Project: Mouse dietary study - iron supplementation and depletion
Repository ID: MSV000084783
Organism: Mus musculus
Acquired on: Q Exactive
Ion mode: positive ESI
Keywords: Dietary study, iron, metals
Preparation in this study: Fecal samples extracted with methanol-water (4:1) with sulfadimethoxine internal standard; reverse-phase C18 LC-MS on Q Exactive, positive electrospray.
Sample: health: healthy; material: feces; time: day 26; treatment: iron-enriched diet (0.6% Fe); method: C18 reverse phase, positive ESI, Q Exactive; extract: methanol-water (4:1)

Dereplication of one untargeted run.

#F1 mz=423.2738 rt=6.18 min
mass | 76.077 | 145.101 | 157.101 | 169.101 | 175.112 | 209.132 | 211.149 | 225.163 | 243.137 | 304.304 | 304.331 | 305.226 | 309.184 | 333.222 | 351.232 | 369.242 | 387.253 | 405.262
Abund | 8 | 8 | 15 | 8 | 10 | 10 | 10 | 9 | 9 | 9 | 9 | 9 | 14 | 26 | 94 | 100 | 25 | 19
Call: Likely formula C24H38O6 ([M+H]+, ion C24H39O6+). Class: Steroids and steroid derivatives.
Peak assignments: 145.101 = C11H13+; 157.101 = C12H13+; 169.101 = C13H13+; 175.112 = C12H15O+; 209.132 = C16H17+; 211.149 = C16H19+; 225.163 = C17H21+; 305.226 = C23H29+; 309.184 = C21H25O2+; 333.222 = C24H29O+; 351.232 = C24H31O2+; 369.242 = C24H33O3+; 387.253 = C24H35O4+
Possible structures for C24H38O6 [M+H]+ (probability): CC(CCC(=O)O)C1CCC2C3C(O)CC4CC(O)CCC4(C)C3C(=O)C(O)C12C 10%; CC(CCC(=O)O)C1CCC2C3C(=O)C(O)C4CC(O)CCC4(C)C3CC(O)C12C 7%; none of these 83%

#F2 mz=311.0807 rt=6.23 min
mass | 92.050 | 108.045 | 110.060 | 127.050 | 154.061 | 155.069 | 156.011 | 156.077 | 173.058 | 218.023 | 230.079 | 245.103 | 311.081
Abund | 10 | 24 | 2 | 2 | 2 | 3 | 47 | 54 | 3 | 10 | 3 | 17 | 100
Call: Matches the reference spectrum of Sulfadimethoxine. Formula C12H14N4O4S, ion [M+H]+, structure COc1cc(NS(=O)(=O)c2ccc(N)cc2)nc(OC)n1.
Peak assignments: 92.050 = C6H6N+ (piece *c1ccc(N)cc1); 108.045 = C6H6NO+; 110.060 = C6H8NO+; 127.050 = C5H7N2O2+; 154.061 = C6H8N3O2+ (piece *Nc1cc(OC)nc(OC)n1); 156.011 = C6H6NO2S+ (piece *S(=O)(=O)c1ccc(N)cc1); 156.077 = C6H10N3O2+ (piece *Nc1cc(OC)nc(OC)n1); 218.023 = C6H8N3O4S+ (piece *S(=O)(=O)Nc1cc(OC)nc(OC)n1); 245.103 = C12H13N4O2+; 311.081 = C12H15N4O4S+ precursor

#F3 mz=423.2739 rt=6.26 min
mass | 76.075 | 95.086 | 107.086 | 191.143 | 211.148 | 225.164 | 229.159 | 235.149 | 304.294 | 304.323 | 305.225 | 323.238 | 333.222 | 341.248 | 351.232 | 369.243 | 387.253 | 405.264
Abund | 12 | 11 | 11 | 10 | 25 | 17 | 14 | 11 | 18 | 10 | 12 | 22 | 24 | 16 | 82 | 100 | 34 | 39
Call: Likely formula C24H38O6 ([M+H]+, ion C24H39O6+). Class: Steroids and steroid derivatives.
Peak assignments: 95.086 = C7H11+; 107.086 = C8H11+; 191.143 = C13H19O+; 211.148 = C16H19+; 225.164 = C17H21+; 229.159 = C16H21O+; 323.238 = C23H31O+; 333.222 = C24H29O+; 341.248 = C23H33O2+; 351.232 = C24H31O2+; 369.243 = C24H33O3+; 387.253 = C24H35O4+; 405.264 = C24H37O5+
Possible structures for C24H38O6 [M+H]+ (probability): CC(CCC(=O)O)C1CCC2C3C(O)CC4CC(O)CCC4(C)C3C(=O)C(O)C12C 10%; CC(CCC(=O)O)C1CCC2C3C(=O)C(O)C4CC(O)CCC4(C)C3CC(O)C12C 7%; none of these 83%

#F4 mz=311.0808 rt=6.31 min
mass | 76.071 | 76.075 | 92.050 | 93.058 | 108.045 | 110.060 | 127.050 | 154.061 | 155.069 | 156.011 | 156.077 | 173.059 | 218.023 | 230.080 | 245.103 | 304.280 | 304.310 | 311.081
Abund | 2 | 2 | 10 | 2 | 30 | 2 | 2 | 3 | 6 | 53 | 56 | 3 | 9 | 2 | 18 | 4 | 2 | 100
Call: Level 2: Sulfadimethoxine | C12H14N4O4S | [M+H]+ | COc1cc(NS(=O)(=O)c2ccc(N)cc2)nc(OC)n1.
Peak assignments: 92.050 = C6H6N+ (piece *c1ccc(N)cc1); 108.045 = C6H6NO+; 110.060 = C6H8NO+; 127.050 = C5H7N2O2+; 154.061 = C6H8N3O2+ (piece *Nc1cc(OC)nc(OC)n1); 156.011 = C6H6NO2S+ (piece *S(=O)(=O)c1ccc(N)cc1); 156.077 = C6H10N3O2+ (piece *Nc1cc(OC)nc(OC)n1); 218.023 = C6H8N3O4S+ (piece *S(=O)(=O)Nc1cc(OC)nc(OC)n1); 245.103 = C12H13N4O2+; 311.081 = C12H15N4O4S+ precursor

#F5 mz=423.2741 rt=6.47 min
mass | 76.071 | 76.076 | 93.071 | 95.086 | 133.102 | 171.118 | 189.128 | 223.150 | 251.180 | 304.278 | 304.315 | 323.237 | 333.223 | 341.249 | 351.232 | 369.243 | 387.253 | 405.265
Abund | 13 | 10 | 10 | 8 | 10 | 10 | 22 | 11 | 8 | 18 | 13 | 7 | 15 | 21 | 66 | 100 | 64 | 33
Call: Likely formula C24H38O6 ([M+H]+, ion C24H39O6+). Class: Steroids and steroid derivatives.
Peak assignments: 93.071 = C7H9+; 95.086 = C7H11+; 133.102 = C10H13+; 171.118 = C13H15+; 189.128 = C13H17O+; 223.150 = C17H19+; 304.278 = C21H36O+•; 323.237 = C23H31O+; 333.223 = C24H29O+; 341.249 = C23H33O2+; 351.232 = C24H31O2+; 369.243 = C24H33O3+; 387.253 = C24H35O4+; 405.265 = C24H37O5+
Possible structures for C24H38O6 [M+H]+ (probability): CC(CCC(=O)O)C1CCC2C3C(O)CC4CC(O)CCC4(C)C3C(=O)C(O)C12C 16%; CC(CCC(=O)O)C1CCC2C3C(=O)C(O)C4CC(O)CCC4(C)C3CC(O)C12C 13%; none of these 71%
